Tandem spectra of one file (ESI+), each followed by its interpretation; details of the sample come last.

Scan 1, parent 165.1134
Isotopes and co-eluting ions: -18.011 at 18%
59.0604 = 9% "C2H7N2+ (C6H6N2 lost)"
66.0337 = 8% "C4H4N+ (C4H9N3 lost)"
83.0602 = 89% "C4H7N2+ (C4H6N2 lost)"
91.0538 = 11%
93.0700 = 6%
97.0884 = 12%
101.9479 = 7%
105.0338 = 6%
107.0600 = 6% "C6H7N2+ (C2H6N2 lost)"
119.0849 = 9%
124.0865 = 39% "C6H10N3+ (C2H3N lost)"
127.8366 = 6%
142.1806 = 6%
147.0795 = 7%
148.0865 = 54% "C8H10N3+ (NH3 lost)"
165.1139 = 100% "precursor"
Annotation: Composition C8H13N4+; not identified further. Confidence 1.00. Elutes at 5.9 min. Energy setting: 40.

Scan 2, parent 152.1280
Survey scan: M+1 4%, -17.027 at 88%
59.0492 = 100% "C3H7O+ (C3H11NO2 lost)"
72.0298 = 4%
73.0648 = 19% "C4H9O+ (C2H9NO2 lost)"
89.0595 = 6% "C4H9O2+ (C2H9NO lost)"
117.0908 = 14% "C6H13O2+ (H2O + NH3 lost)"
124.0394 = 3%
135.1014 = 10% "C6H15O3+ (NH3 lost)"
Annotation: Likely formula C6H14O3 ([M+NH4]+, ion C6H18NO3+). Class: Organooxygen compounds. Confidence 0.98. Elutes at 5.9 min. Energy setting: 40.

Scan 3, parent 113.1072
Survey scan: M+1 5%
53.0387 = 3%
56.0496 = 4%
58.0651 = 4%
67.0542 = 6% "C5H7+ (CH6N2 lost)"
70.0651 = 80% "C4H8N+ (C2H5N lost)"
79.0540 = 4%
81.0573 = 5%
95.0489 = 4%
95.0850 = 4%
96.0806 = 100% "C6H10N+ (NH3 lost)"
113.1071 = 66% "precursor"
Annotation: Composition C6H13N2+; not identified further. Confidence 1.00. Elutes at 5.9 min. Energy setting: 40.

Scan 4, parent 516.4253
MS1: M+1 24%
57.0701 = 79% "C4H9+"
71.0855 = 13% "C5H11+"
117.1146 = 9%
127.1115 = 32% "C8H15O+"
327.2519 = 35% "C19H35O4+ (C10H23NO2 lost)"
355.2838 = 100% "C21H39O4+ (C8H19NO2 lost)"
365.2549 = 10%
Annotation: Composition C29H58NO6+; not identified further. Class: Glycerolipids. Confidence 1.00. Elutes at 5.9 min. Energy setting: 40.

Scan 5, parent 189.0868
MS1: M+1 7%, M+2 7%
84.0443 = 44% "C4H6NO+ (C3H7NO3 lost)"
130.0497 = 100% "C5H8NO3+ (C2H5NO lost)"
147.0765 = 4% "C5H11N2O3+ (C2H2O lost)"
172.0604 = 8% "C7H10NO4+ (NH3 lost)"
Annotation: [M+H]+ of Aceglutamide (C7H12N2O4); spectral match. CC(=O)NC(CCC(N)=O)C(=O)O. Class: Carboxylic acids and derivatives. Elutes at 5.9 min. Energy setting: 40.

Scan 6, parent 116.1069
55.0544 = 13% "C4H7+ (C2H7NO lost)"
56.0496 = 23% "C3H6N+ (C3H8O lost)"
59.9905 = 11%
67.9589 = 6%
70.0651 = 47% "C4H8N+ (C2H6O lost)"
72.0807 = 78% "C4H10N+ (C2H4O lost)"
74.0963 = 51% "C4H12N+ (C2H2O lost)"
74.9275 = 24%
74.9377 = 11%
84.0444 = 42%
88.0212 = 9%
88.0754 = 17% "C4H10NO+ (C2H4 lost)"
98.0963 = 100% "C6H12N+ (H2O lost)"
116.1067 = 90% "precursor"
Annotation: Composition C6H14NO+; not identified further. Confidence 1.00. Elutes at 5.9 min. Energy setting: 40.

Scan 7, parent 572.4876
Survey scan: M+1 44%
53.0641 = 34%
174.9825 = 39%
304.2903 = 100%
383.3164 = 71% "C23H43O4+ (C10H23NO2 lost)"
458.4013 = 39%
Annotation: Level 3: TG 30:0 | C33H62O6 | [M+NH4]+. Elutes at 5.9 min. Energy setting: 40.

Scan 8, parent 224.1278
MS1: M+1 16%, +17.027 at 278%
58.0652 = 7% "C3H8N+ (C9H10O3 lost)"
60.0807 = 5% "C3H10N+ (C9H8O3 lost)"
77.0387 = 2% "C6H5+ (C6H13NO3 lost)"
79.0542 = 15% "C6H7+ (C6H11NO3 lost)"
91.0541 = 11% "C7H7+ (C5H11NO3 lost)"
93.0697 = 47% "C7H9+ (C5H9NO3 lost)"
95.0489 = 4% "C6H7O+ (C6H11NO2 lost)"
98.0601 = 2%
105.0448 = 1%
119.0491 = 5% "C8H7O+ (C4H11NO2 lost)"
121.0647 = 19% "C8H9O+ (C4H9NO2 lost)"
149.0227 = 6%
150.0262 = 11%
165.0545 = 34% "C9H9O3+ (C3H9N lost)"
178.0574 = 2%
224.1278 = 100% "precursor"
Annotation: Composition C12H18NO3+; not identified further. Confidence 1.00. Elutes at 5.9 min. Energy setting: 40.
Ranked candidates for C12H18NO3 [M]+: tyrosine betaine, C[N+](C)(C)C(Cc1ccc(O)cc1)C(=O)O: 10%; C[N+](C)(C)CC(OC(=O)O)c1ccccc1 (in silico): 5%; not listed: 85%

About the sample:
Instrument: Thermo Q Exactive HF-X Orbitrap
This injection: method: data-dependent MS/MS, positive mode; run type: pooled QC; material: Brain; chromatography: HILIC; SeQuant ZIC- pHILIC (150 x 2.1mm,5um)
Data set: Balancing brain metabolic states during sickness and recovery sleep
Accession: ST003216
